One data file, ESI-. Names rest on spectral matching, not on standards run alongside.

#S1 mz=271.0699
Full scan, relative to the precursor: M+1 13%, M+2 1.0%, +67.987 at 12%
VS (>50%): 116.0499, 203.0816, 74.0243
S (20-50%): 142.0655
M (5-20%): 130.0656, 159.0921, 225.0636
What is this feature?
Ion formula C12H12N2NaO4-; adduct and structure open. This ion alone may not settle the call. RT = 5.7 min Collision energy 35.
Annotated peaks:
- 74.0243 C2H4NO2- loss of C10H8NNaO2
- 116.0499 C8H6N- loss of C4H6NNaO4
- 130.0656 C9H8N- loss of C3H4NNaO4
- 142.0655 C10H8N- loss of C2H4NNaO4
- 159.0921 C10H11N2- loss of C2HNaO4
- 203.0816 C11H11N2O2- loss of CHNaO2
- 225.0636 C11H10N2NaO2- loss of CH2O2

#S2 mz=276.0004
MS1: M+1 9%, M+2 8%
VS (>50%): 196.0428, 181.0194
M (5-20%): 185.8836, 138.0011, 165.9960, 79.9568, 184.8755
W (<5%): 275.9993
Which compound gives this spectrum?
C9H10NO5S2-; most likely C9H11NO5S2 as [M-H]-. No structure assigned. Likely class: Organic sulfuric acids and derivatives. RT = 6.4 min Collision energy 35.
Annotated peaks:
- 138.0011 C6H4NOS- loss of C3H6O4S
- 165.9960 C7H4NO2S- loss of C2H6O3S
- 181.0194 C8H7NO2S-•
- 196.0428 C9H10NO2S- loss of SO3
- 275.9993 precursor
Structure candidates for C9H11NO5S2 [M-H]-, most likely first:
- 3-(methylthio)acetaminophen sulfate, CSc1cc(NC(C)=O)ccc1OS(=O)(=O)O (0.53)
- something else (0.47)

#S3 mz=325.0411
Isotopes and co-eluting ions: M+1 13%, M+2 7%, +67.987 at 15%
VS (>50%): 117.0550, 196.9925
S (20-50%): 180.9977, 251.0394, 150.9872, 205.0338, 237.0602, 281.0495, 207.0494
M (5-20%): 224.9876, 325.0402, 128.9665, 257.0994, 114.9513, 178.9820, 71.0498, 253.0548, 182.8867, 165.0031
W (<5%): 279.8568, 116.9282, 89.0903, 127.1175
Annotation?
C10H13O12- fits the precursor and fragments; [M-H]- of C10H14O12. Structure not assigned. RT = 5.7 min Collision energy 35.
Annotated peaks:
- 71.0498 C4H7O-
- 117.0550 C5H9O3-
- 150.9872 C3H3O7- loss of C7H10O5
- 165.0031 C4H5O7- loss of C6H8O5
- 178.9820 C4H3O8- loss of C6H10O4
- 180.9977 C4H5O8- loss of C6H8O4
- 196.9925 C4H5O9- loss of C6H8O3
- 205.0338 C7H9O7- loss of C3H4O5
- 207.0494 C7H11O7- loss of C3H2O5
- 224.9876 C5H5O10- loss of C5H8O2
- 237.0602 C8H13O8- loss of C2O4
- 251.0394 C8H11O9- loss of C2H2O3
- 253.0548 C8H13O9- loss of C2O3
- 281.0495 C9H13O10- loss of CO2
- 325.0402 precursor

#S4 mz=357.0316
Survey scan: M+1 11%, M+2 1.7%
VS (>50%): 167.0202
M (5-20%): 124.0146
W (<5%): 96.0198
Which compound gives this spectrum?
Ion formula C10H6N8NaO6-; adduct and structure open. This ion alone may not settle the call. RT = 1.5 min Collision energy 35.
Annotated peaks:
- 96.0198 C3H2N3O-
- 124.0146 C4H2N3O2-
- 167.0202 C5H3N4O3- loss of C5H3N4NaO3

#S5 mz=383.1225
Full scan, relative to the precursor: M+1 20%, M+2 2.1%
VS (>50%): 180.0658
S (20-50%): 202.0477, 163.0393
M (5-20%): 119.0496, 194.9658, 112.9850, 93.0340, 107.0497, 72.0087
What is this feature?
Tentative: Tyrosine (C9H11NO3, [2M+Na-2H]-), NC(Cc1ccc(O)cc1)C(=O)O, or a close isomer. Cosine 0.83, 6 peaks. RT = 1.7 min Collision energy 35.
Annotated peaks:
- 72.0087 C2H2NO2-
- 93.0340 C6H5O-
- 119.0496 C8H7O-
- 163.0393 C9H7O3-
- 180.0658 C9H10NO3-
- 202.0477 C9H9NNaO3- loss of C9H11NO3

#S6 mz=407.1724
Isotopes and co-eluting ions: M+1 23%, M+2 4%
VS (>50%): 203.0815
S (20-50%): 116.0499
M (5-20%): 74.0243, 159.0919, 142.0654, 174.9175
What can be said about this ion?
Ion formula C22H23N4O4-; adduct and structure open. Likely class: Carboxylic acids and derivatives. RT = 5.8 min Collision energy 35.
Annotated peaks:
- 74.0243 C2H4NO2-
- 116.0499 C8H6N-
- 142.0654 C10H8N-
- 159.0919 C10H11N2-
- 203.0815 C11H11N2O2-

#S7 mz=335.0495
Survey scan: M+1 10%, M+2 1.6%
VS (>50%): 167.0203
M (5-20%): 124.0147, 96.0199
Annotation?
Ion formula C10H7N8O6-; adduct and structure open. RT = 1.5 min Collision energy 35.
Annotated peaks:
- 96.0199 C3H2N3O-
- 124.0147 C4H2N3O2-
- 167.0203 C5H3N4O3- loss of C5H4N4O3

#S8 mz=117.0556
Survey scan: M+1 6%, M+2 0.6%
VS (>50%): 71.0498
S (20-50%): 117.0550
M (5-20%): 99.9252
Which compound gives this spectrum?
Ion formula C5H9O3-; adduct and structure open. RT = 5.7 min Collision energy 35.
Annotated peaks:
- 71.0498 C4H7O- loss of CH2O2
- 117.0550 precursor

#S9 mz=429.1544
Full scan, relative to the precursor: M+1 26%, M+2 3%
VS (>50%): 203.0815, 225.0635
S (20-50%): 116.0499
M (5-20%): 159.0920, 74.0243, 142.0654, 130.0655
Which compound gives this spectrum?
Ion formula C22H22N4NaO4-; adduct and structure open. This ion alone may not settle the call. RT = 5.8 min Collision energy 35.
Annotated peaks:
- 74.0243 C2H4NO2-
- 116.0499 C8H6N-
- 130.0655 C9H8N-
- 142.0654 C10H8N-
- 159.0920 C10H11N2-
- 203.0815 C11H11N2O2-
- 225.0635 C11H10N2NaO2-

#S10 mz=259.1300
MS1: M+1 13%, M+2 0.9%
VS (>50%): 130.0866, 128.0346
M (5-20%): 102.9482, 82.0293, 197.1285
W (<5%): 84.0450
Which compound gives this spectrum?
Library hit: gamma-Glutamylleucine; C11H20N2O5; [M-H]-; CC(C)CC(NC(=O)CCC(N)C(=O)O)C(=O)O. Regioisomers cannot be ruled out by MS2. RT = 6.0 min Collision energy 35.
Annotated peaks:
- 82.0293 C4H4NO- loss of C7H15NO4
- 128.0346 C5H6NO3- loss of C6H13NO2
- 130.0866 C6H12NO2- loss of C5H7NO3
- 197.1285 C10H17N2O2- loss of CH2O3

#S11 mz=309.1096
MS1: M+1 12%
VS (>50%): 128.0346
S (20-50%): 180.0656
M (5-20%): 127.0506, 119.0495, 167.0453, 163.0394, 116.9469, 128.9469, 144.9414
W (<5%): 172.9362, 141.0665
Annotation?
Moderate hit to Glutamyltyrosine, NC(CCC(O)=NC(Cc1ccc(O)cc1)C(=O)O)C(=O)O; C14H18N2O6 as [M-H]-. The formula is firmer than the structure. Belongs to Organic acids and derivatives / Carboxylic acids and derivatives. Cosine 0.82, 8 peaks. RT = 5.3 min Collision energy 35.
Annotated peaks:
- 119.0495 C8H7O- loss of C6H10N2O5
- 127.0506 C5H7N2O2- loss of C9H10O4
- 128.0346 C5H6NO3- loss of C9H11NO3
- 141.0665 C6H9N2O2- loss of C8H8O4
- 163.0394 C9H7O3- loss of C5H10N2O3
- 167.0453 C7H7N2O3- loss of C7H10O3
- 180.0656 C9H10NO3- loss of C5H7NO3

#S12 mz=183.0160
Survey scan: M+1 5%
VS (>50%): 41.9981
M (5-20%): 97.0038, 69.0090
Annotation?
C5H3N4O4-; most likely C5H4N4O4 as [M-H]-. No structure assigned. RT = 1.5 min Collision energy 35.
Annotated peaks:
- 41.9981 CNO- loss of C4H3N3O3
- 69.0090 C2HN2O- loss of C3H2N2O3
- 97.0038 C3HN2O2- loss of C2H2N2O2
Structure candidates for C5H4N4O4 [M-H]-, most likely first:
- 1,3,6,8-Tetraazaspiro[4.4]nonane-2,4,7,9-tetrone, O=C1NC(=O)C2(N1)NC(=O)NC2=O (0.24)
- 5-Hydroxyisourate, O=C1N=C(O)C2(O)NC(O)=NC2=N1 (0.18)
- O=C1NC(=O)C23NC(=O)NC2(N1)O3 (0.08)
- 4-hydroxy-3,9-dihydropurine-2,6,8-trione, O=C1N=C2C(=O)NC(=O)NC2(O)N1 (0.03)
- something else (0.47)

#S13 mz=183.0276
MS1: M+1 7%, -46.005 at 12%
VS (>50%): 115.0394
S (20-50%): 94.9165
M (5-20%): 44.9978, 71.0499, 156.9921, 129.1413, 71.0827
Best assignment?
Ion formula C6H8NaO5-; adduct and structure open. This ion alone may not settle the call. RT = 4.1 min Collision energy 35.
Annotated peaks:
- 44.9978 CHO2- loss of C5H7NaO3
- 71.0499 C4H7O- loss of C2HNaO4
- 115.0394 C5H7O3- loss of CHNaO2

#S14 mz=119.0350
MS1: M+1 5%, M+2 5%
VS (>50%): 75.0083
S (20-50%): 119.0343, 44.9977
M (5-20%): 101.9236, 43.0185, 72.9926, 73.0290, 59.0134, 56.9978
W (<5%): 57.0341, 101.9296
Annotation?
Ion formula C4H7O4-; adduct and structure open. Likely class: Organooxygen compounds. RT = 1.4 min Collision energy 35.
Annotated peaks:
- 43.0185 C2H3O- loss of C2H4O3
- 44.9977 CHO2- loss of C3H6O2
- 56.9978 C2HO2- loss of C2H6O2
- 57.0341 C3H5O- loss of CH2O3
- 59.0134 C2H3O2- loss of C2H4O2
- 72.9926 C2HO3- loss of C2H6O
- 73.0290 C3H5O2- loss of CH2O2
- 75.0083 C2H3O3- loss of C2H4O
- 119.0343 precursor

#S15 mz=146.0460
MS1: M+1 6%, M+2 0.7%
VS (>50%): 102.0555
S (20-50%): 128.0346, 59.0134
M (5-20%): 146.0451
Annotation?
[M-H]-, C5H9NO4, C(=O)(O)CCC(N)C(=O)O, glutamic acid [level 2]. RT = 1.1 min Collision energy 35.
Annotated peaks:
- 102.0555 C4H8NO2- loss of CO2
- 128.0346 C5H6NO3- loss of H2O
- 146.0451 precursor

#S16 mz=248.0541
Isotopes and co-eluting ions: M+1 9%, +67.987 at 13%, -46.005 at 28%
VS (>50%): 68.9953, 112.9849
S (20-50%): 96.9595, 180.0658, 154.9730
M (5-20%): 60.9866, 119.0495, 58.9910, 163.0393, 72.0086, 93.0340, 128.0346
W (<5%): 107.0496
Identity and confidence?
Ion formula C10H11NNaO5-; adduct and structure open. Likely class: Carboxylic acids and derivatives. This ion alone may not settle the call. RT = 1.7 min Collision energy 35.
Annotated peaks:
- 68.9953 CH2NaO2- loss of C9H9NO3
- 72.0086 C2H2NO2- loss of C8H9NaO3
- 93.0340 C6H5O- loss of C4H6NNaO4
- 107.0496 C7H7O- loss of C3H4NNaO4
- 112.9849 C2H2NaO4- loss of C8H9NO
- 119.0495 C8H7O- loss of C2H4NNaO4
- 128.0346 C5H6NO3- loss of C5H5NaO2
- 163.0393 C9H7O3- loss of CH4NNaO2
- 180.0658 C9H10NO3- loss of CHNaO2

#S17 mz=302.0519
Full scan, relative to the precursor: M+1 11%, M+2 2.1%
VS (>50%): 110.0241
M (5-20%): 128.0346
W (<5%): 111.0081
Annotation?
C11H12NO9-; most likely C11H13NO9 as [M-H]-. No structure assigned. Likely class: Carboxylic acids and derivatives. RT = 1.8 min Collision energy 35.
Annotated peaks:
- 110.0241 C5H4NO2- loss of C6H8O7
- 111.0081 C5H3O3- loss of C6H9NO6
- 128.0346 C5H6NO3- loss of C6H6O6
Structure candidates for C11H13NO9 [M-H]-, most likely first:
- O=C(O)CCC(C(=O)O)N1C(=O)CC(O)(CC(=O)O)C1=O (0.12)
- O=C(O)C=C(CC(=O)NC(CCC(=O)O)C(=O)O)C(=O)O (in silico) (0.11)
- something else (0.77)

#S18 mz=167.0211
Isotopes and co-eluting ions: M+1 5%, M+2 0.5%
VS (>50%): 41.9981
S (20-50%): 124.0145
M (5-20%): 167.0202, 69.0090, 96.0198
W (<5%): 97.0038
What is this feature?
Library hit: Uric acid; C5H4N4O3; [M-H]-; Oc1nc(O)c2nc(O)[nH]c2n1. (Organoheterocyclic compounds / Imidazopyrimidines). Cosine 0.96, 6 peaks. RT = 1.5 min Collision energy 35.
Annotated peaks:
- 41.9981 CNO- loss of C4H3N3O2
- 69.0090 C2HN2O- loss of C3H2N2O2
- 96.0198 C3H2N3O- loss of C2HNO2
- 97.0038 C3HN2O2- loss of C2H2N2O
- 124.0145 C4H2N3O2- loss of HNCO
- 167.0202 precursor

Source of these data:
Source: Homo sapiens
Instrument: Thermo Orbitrap Fusion Lumos Tribrid
Material: bone marrow serum
Method: reversed-phase negative
Time: day 28 after CAR T infusion
Clinical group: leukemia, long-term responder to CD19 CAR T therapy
Treatment: CD19 CAR T cell therapy
This injection: sample source: Bone marrow serum
Title: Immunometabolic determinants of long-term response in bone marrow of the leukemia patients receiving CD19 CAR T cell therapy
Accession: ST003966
